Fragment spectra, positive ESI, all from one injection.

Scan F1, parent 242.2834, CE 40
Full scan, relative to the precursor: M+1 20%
57.0703	91	C4H9+
71.0856	40	C5H11+
85.1013	19	C6H13+
242.2837	100	precursor
ID: Composition C16H36N+; not identified further. Class: Organonitrogen compounds. Confidence 1.00. Observed at 15.9 min.

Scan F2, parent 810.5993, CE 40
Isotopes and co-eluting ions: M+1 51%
60.0810	11	C3H10N+
71.0730	7
86.0966	59	C5H12N+
98.9840	5	H4O4P+
104.1068	4	C5H14NO+
124.9997	40	C2H6O4P+
184.0733	100	C5H15NO4P+
810.6027	4	precursor
ID: PC 38:4, C46H84NO8P, [M+H]+; phosphatidylcholine by its class-specific fragments. Only the total of carbons and double bonds is known. Observed at 15.9 min.

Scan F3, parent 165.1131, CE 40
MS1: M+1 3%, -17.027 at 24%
66.0341	8	C4H4N+ (loss of C4H9N3)
83.0606	20	C4H7N2+ (loss of C4H6N2)
84.0444	6
107.0605	27	C6H7N2+ (loss of C2H6N2)
124.0868	100	C6H10N3+ (loss of C2H3N)
142.9672	7
148.0867	21	C8H10N3+ (loss of NH3)
165.1133	15	precursor
ID: Composition C8H13N4+; not identified further. Confidence 1.00. Observed at 15.9 min.

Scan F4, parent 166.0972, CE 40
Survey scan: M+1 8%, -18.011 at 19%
83.0605	13	C4H7N2+ (loss of C4H5NO)
84.0444	6	C4H6NO+ (loss of C4H6N2)
84.9599	8
107.0606	7	C6H7N2+ (loss of C2H5NO)
124.0872	100	C6H10N3+ (loss of C2H2O)
125.0821	5
125.0902	4
148.0874	6	C8H10N3+ (loss of H2O)
166.0970	12	precursor
ID: Likely formula C8H11N3O ([M+H]+, ion C8H12N3O+). Confidence 0.83. Observed at 15.9 min.

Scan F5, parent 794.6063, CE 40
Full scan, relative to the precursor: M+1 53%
60.0810	14	C3H10N+
71.0731	6
86.0966	62	C5H12N+
98.9841	7	H4O4P+
124.9997	44	C2H6O4P+
184.0732	100	C5H15NO4P+
794.6040	4	precursor
ID: Lipid: PC O-38:5 (C46H84NO7P, [M+H]+). Only the total of carbons and double bonds is known. Observed at 15.9 min.

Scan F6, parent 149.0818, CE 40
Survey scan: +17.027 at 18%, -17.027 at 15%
67.0292	51	C3H3N2+ (loss of C4H6N2)
67.9350	13
73.0650	8
80.0492	9	C5H6N+ (loss of C2H3N3)
91.0543	17
107.0606	9	C6H7N2+ (loss of CH2N2)
108.0556	15	C5H6N3+ (loss of C2H3N)
149.0817	100	precursor
ID: Composition C7H9N4+; not identified further. Confidence 1.00. Observed at 15.9 min.

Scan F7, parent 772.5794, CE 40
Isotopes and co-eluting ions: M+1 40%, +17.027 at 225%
60.0810	11	C3H10N+
71.0730	4
86.0966	55	C5H12N+
98.9841	6	H4O4P+
124.9996	40	C2H6O4P+
184.0732	100	C5H15NO4P+
ID: Ion formula probably C43H83NO8P+. Observed at 16.0 min.

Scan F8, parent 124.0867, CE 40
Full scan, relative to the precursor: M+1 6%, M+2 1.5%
56.0497	2	C3H6N+ (loss of C3H4N2)
81.0448	1	C4H5N2+ (loss of C2H5N)
83.0603	15	C4H7N2+ (loss of C2H3N)
84.0443	3
84.0559	1	C3H6N3+ (loss of C3H4)
97.0761	1	C5H9N2+ (loss of HCN)
107.0605	4	C6H7N2+ (loss of NH3)
124.0868	100	precursor
ID: Composition C6H10N3+; not identified further. Confidence 1.00. Observed at 16.0 min.

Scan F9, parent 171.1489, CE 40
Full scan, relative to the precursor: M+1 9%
55.0546	17	C4H7+
69.0704	9	C5H9+
72.0444	100	C3H6NO+ (loss of C6H13N)
80.0903	9
83.0857	14	C6H11+ (loss of C3H8N2O)
89.0710	48	C3H9N2O+ (loss of C6H10)
89.9398	8
93.0578	8
171.1495	47	precursor
ID: Likely formula C9H18N2O ([M+H]+, ion C9H19N2O+). Confidence 0.88. Observed at 16.0 min.
Chance of each structure for C9H18N2O [M+H]+: 3-Cyclohexyl-1,1-dimethylurea, CN(C)C(=O)NC1CCCCC1, p=0.27 | not listed, p=0.73

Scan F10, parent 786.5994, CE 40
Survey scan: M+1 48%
60.0810	12	C3H10N+
71.0730	6
86.0965	55	C5H12N+
98.9840	4	H4O4P+
124.9996	39	C2H6O4P+
184.0732	100	C5H15NO4P+
ID: Lipid: PC 36:2 (C44H84NO8P, [M+H]+). Observed at 16.0 min.

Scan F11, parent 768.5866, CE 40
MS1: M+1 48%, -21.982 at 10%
60.0810	13	C3H10N+
71.0728	5
86.0964	66	C5H12N+
124.9997	39	C2H6O4P+
184.0734	100	C5H15NO4P+
ID: ether phosphatidylcholine; PC O-36:4; C44H82NO7P; [M+H]+. Observed at 16.0 min.

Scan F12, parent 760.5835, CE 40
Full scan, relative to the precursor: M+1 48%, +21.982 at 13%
60.0810	11	C3H10N+
71.0730	6
86.0964	60	C5H12N+
98.9841	4	H4O4P+
124.9997	38	C2H6O4P+
184.0734	100	C5H15NO4P+
ID: Fragments are those of a phosphatidylcholine. Mass fits PC 34:1, C42H82NO8P, as [M+H]+. Sum composition; the individual chains are not resolved. Observed at 16.0 min.

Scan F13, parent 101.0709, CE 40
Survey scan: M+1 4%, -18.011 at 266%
59.0607	25	C2H7N2+ (loss of C2H2O)
60.0447	100	C2H6NO+ (loss of C2H3N)
ID: Composition C4H9N2O+; not identified further. Confidence 1.00. Observed at 16.0 min.

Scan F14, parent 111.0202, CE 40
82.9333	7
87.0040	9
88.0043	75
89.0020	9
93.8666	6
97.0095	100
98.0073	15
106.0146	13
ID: No confident match or formula. Observed at 16.0 min.

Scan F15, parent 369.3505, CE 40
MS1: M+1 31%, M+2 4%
67.0544	56	C5H7+
69.0700	44	C5H9+
81.0699	100	C6H9+
93.0700	48	C7H9+
95.0856	84	C7H11+
105.0699	62	C8H9+
107.0854	43	C8H11+
109.1011	71	C8H13+
119.0854	48	C9H11+
133.1013	34	C10H13+
135.1165	41	C10H15+
147.1169	85	C11H15+
161.1323	56	C12H17+
369.3507	79	precursor
ID: Composition C27H45+; not identified further. Class: Steroids and steroid derivatives. Confidence 1.00. Observed at 16.0 min.

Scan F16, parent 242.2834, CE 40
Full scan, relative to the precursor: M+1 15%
57.0702	91	C4H9+
71.0856	49	C5H11+
85.1013	22	C6H13+
242.2837	100	precursor
ID: Composition C16H36N+; not identified further. Class: Organonitrogen compounds. Confidence 1.00. Observed at 16.1 min.

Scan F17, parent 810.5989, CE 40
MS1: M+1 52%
60.0810	11	C3H10N+
71.0730	6
86.0966	59	C5H12N+
98.9840	5	H4O4P+
124.9996	42	C2H6O4P+
184.0733	100	C5H15NO4P+
ID: phosphatidylcholine; PC 38:4; C46H84NO8P; [M+H]+. Sum composition; the individual chains are not resolved. Observed at 16.1 min.

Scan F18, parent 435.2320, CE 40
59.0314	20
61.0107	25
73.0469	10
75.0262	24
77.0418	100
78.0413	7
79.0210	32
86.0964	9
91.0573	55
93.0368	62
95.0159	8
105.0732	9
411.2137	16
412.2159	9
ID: Unknown. Observed at 16.1 min.

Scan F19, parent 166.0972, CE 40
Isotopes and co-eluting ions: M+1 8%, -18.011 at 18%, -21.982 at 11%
83.0605	11	C4H7N2+ (loss of C4H5NO)
84.9598	9
107.0603	9	C6H7N2+ (loss of C2H5NO)
124.0868	100	C6H10N3+ (loss of C2H2O)
125.0711	6	C6H9N2O+ (loss of C2H3N)
125.0820	6
142.9666	6
148.0862	8	C8H10N3+ (loss of H2O)
166.0974	12	precursor
ID: Likely formula C8H11N3O ([M+H]+, ion C8H12N3O+). Confidence 0.98. Observed at 16.1 min.

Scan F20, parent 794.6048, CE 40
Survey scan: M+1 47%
60.0811	11	C3H10N+
71.0730	10
86.0964	63	C5H12N+
124.9997	45	C2H6O4P+
184.0733	100	C5H15NO4P+
ID: [M+H]+ of PC O-38:5, C46H84NO7P (rule-based lipid annotation). Sum composition; the individual chains are not resolved. Observed at 16.1 min.

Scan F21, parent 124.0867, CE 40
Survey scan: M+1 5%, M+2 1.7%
56.0497	2	C3H6N+ (loss of C3H4N2)
83.0605	16	C4H7N2+ (loss of C2H3N)
84.0443	2
84.0556	1	C3H6N3+ (loss of C3H4)
107.0606	3	C6H7N2+ (loss of NH3)
124.0868	100	precursor
ID: Composition C6H10N3+; not identified further. Confidence 1.00. Observed at 16.1 min.

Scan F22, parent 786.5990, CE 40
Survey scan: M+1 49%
60.0810	11	C3H10N+
71.0730	6
86.0966	57	C5H12N+
98.9840	5	H4O4P+
124.9997	39	C2H6O4P+
184.0733	100	C5H15NO4P+
ID: PC 36:2, C44H84NO8P, [M+H]+; phosphatidylcholine by its class-specific fragments. Observed at 16.2 min.

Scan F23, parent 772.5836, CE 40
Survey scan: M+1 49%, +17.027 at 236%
60.0810	13	C3H10N+
86.0966	64	C5H12N+
98.9841	4	H4O4P+
124.9996	48	C2H6O4P+
184.0732	100	C5H15NO4P+
ID: Composition C43H83NO8P+; not identified further. Class: Glycerophospholipids. Confidence 0.99. Observed at 16.2 min.

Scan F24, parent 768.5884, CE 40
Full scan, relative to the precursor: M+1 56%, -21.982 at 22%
60.0810	15	C3H10N+
71.0731	5
86.0965	58	C5H12N+
124.9996	42	C2H6O4P+
184.0733	100	C5H15NO4P+
ID: ether phosphatidylcholine; PC O-36:4; C44H82NO7P; [M+H]+. Observed at 16.2 min.

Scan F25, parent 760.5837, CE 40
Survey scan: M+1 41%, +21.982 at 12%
60.0810	11	C3H10N+
71.0730	5
86.0966	57	C5H12N+
98.9841	5	H4O4P+
124.9997	39	C2H6O4P+
184.0733	100	C5H15NO4P+
ID: Lipid: PC 34:1 (C42H82NO8P, [M+H]+). Observed at 16.2 min.

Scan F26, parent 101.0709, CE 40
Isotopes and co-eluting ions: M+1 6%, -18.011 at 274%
59.0607	27	C2H7N2+ (loss of C2H2O)
60.0447	100	C2H6NO+ (loss of C2H3N)
ID: Composition C4H9N2O+; not identified further. Confidence 1.00. Observed at 16.2 min.

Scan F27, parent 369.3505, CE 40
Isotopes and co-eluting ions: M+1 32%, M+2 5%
67.0544	57	C5H7+
69.0700	43	C5H9+
81.0701	100	C6H9+
83.0857	36	C6H11+
93.0700	47	C7H9+
95.0856	89	C7H11+
105.0699	54	C8H9+
107.0857	38	C8H11+
109.1014	65	C8H13+
119.0854	42	C9H11+
135.1165	42	C10H15+
147.1169	78	C11H15+
161.1323	51	C12H17+
369.3508	77	precursor
ID: Composition C27H45+; not identified further. Class: Steroids and steroid derivatives. Confidence 1.00. Observed at 16.2 min.

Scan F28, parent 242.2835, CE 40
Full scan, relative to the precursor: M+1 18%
57.0702	94	C4H9+
71.0856	47	C5H11+
85.1010	19	C6H13+
242.2838	100	precursor
ID: Composition C16H36N+; not identified further. Class: Organonitrogen compounds. Confidence 1.00. Observed at 16.2 min.

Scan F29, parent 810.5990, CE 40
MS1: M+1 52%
60.0810	12	C3H10N+
71.0731	6
86.0964	58	C5H12N+
98.9840	5	H4O4P+
124.9997	38	C2H6O4P+
184.0733	100	C5H15NO4P+
ID: PC 38:4, C46H84NO8P, [M+H]+; phosphatidylcholine by its class-specific fragments. Observed at 16.3 min.

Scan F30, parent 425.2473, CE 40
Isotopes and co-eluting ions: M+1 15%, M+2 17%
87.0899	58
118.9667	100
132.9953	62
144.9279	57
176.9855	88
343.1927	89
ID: Not annotated. Observed at 16.3 min.

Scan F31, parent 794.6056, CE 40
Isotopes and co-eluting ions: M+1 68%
60.0811	9	C3H10N+
71.0732	6
86.0966	57	C5H12N+
92.0760	5
98.9840	6	H4O4P+
104.1069	6	C5H14NO+
124.9997	38	C2H6O4P+
184.0732	100	C5H15NO4P+
ID: [M+H]+ of PC O-38:5, C46H84NO7P (rule-based lipid annotation). Only the total of carbons and double bonds is known. Observed at 16.3 min.

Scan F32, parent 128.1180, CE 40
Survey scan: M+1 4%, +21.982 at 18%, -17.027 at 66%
58.0653	10	C3H8N+ (loss of C3H6N2)
59.0607	11	C2H7N2+ (loss of C4H7N)
60.0446	10
64.9774	5
70.0653	66	C4H8N+ (loss of C2H6N2)
84.0553	7	C3H6N3+ (loss of C3H8)
85.0069	21
85.0399	7
85.0761	32	C4H9N2+ (loss of C2H5N)
87.0999	5
111.0914	100	C6H11N2+ (loss of NH3)
ID: Composition C6H14N3+; not identified further. Confidence 1.00. Observed at 16.3 min.
Chance of each structure for C6H13N3 [M+H]+: 2-(2-methyl-4,5-dihydroimidazol-1-yl)ethanamine, CC1=NCCN1CCN, p=0.10 | not listed, p=0.90

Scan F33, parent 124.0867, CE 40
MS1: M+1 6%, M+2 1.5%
56.0497	2	C3H6N+ (loss of C3H4N2)
83.0603	16	C4H7N2+ (loss of C2H3N)
84.0443	2
84.0556	1	C3H6N3+ (loss of C3H4)
107.0603	4	C6H7N2+ (loss of NH3)
124.0868	100	precursor
ID: Composition C6H10N3+; not identified further. Confidence 1.00. Observed at 16.3 min.

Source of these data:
Organism: Canis lupus familiaris
Acquired on: Thermo Q Exactive Orbitrap
This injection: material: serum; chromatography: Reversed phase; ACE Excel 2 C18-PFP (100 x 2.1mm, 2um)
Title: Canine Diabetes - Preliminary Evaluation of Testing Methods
